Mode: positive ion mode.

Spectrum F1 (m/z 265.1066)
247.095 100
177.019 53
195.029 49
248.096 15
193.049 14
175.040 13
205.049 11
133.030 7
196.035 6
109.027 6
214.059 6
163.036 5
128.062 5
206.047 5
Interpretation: Ion formula C14H17O5+; adduct and structure open. It comes off at 249 s.
Annotated peaks: 247.095 = C14H15O4+ (loss of H2O); 205.049 = C11H9O4+ (loss of C3H8O); 195.029 = C9H7O5+ (loss of C5H10); 193.049 = C10H9O4+ (loss of C4H8O); 177.019 = C9H5O4+ (loss of C5H12O); 175.040 = C10H7O3+ (loss of C4H10O2); 109.027 = C6H5O2+ (loss of C8H12O3)

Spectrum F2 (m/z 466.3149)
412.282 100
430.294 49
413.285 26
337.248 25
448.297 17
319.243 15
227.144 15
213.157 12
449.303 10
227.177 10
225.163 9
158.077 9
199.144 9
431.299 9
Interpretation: [M+H]+ of C26H43NO6. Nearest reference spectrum glycocholic acid, CC(CCC(=O)NCC(=O)O)C1CCC2C3C(O)CC4CC(O)CCC4(C)C3CC(O)C12C; the fit is partial, so an isomer is as likely. Class: Steroids and steroid derivatives. It comes off at 216 s.
Annotated peaks: 430.294 = C26H40NO4+ (loss of 2 H2O); 412.282 = C26H38NO3+ (loss of 3 H2O); 319.243 = C24H31+ (loss of C2H13NO6); 227.177 = C17H23+; 227.144 = C16H19O+; 225.163 = C17H21+

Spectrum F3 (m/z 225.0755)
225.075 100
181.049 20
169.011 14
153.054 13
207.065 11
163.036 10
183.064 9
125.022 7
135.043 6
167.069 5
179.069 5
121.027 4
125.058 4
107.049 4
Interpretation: Likely formula C11H12O5 ([M+H]+, ion C11H13O5+). It comes off at 151 s.
Annotated peaks: 225.075 = C11H13O5+ precursor; 207.065 = C11H11O4+ (loss of H2O); 183.064 = C9H11O4+ (loss of C2H2O); 181.049 = C9H9O4+ (loss of C2H4O); 179.069 = C10H11O3+ (loss of CH2O2); 169.011 = C7H5O5+ (loss of C4H8); 167.069 = C9H11O3+ (loss of C2H2O2); 153.054 = C8H9O3+ (loss of C3H4O2); 135.043 = C8H7O2+ (loss of C3H6O3); 125.058 = C7H9O2+ (loss of C4H4O3); 125.022 = C6H5O3+ (loss of C5H8O2); 121.027 = C7H5O2+ (loss of C4H8O3); 107.049 = C7H7O+ (loss of C4H6O4)

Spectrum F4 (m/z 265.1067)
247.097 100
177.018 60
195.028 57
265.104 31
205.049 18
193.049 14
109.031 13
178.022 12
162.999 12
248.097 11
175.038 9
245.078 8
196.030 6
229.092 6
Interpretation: Ion formula C14H17O5+; adduct and structure open. It comes off at 248 s.
Annotated peaks: 265.104 = C14H17O5+ precursor; 247.097 = C14H15O4+ (loss of H2O); 205.049 = C11H9O4+ (loss of C3H8O); 195.028 = C9H7O5+ (loss of C5H10); 193.049 = C10H9O4+ (loss of C4H8O); 177.018 = C9H5O4+ (loss of C5H12O); 175.038 = C10H7O3+ (loss of C4H10O2)

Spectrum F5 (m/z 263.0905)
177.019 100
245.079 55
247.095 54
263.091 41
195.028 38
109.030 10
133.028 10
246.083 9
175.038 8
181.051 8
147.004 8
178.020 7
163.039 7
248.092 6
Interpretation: Ion formula probably C14H15O5+. It comes off at 245 s.
Annotated peaks: 263.091 = C14H15O5+ precursor; 245.079 = C14H13O4+ (loss of H2O); 195.028 = C9H7O5+ (loss of C5H8); 181.051 = C9H9O4+ (loss of C5H6O); 177.019 = C9H5O4+ (loss of C5H10O); 175.038 = C10H7O3+ (loss of C4H8O2); 163.039 = C9H7O3+ (loss of C5H8O2); 133.028 = C8H5O2+ (loss of C6H10O3)

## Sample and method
Species named by the depositors: Fungi
Mass spectrometer: maXis
Study design: A collection of fungal isolates from varied environments profiled by LC-MS on a maXis instrument for the GNPS platform.
Sample: method: maXis
Project: Fungi Collection
Repository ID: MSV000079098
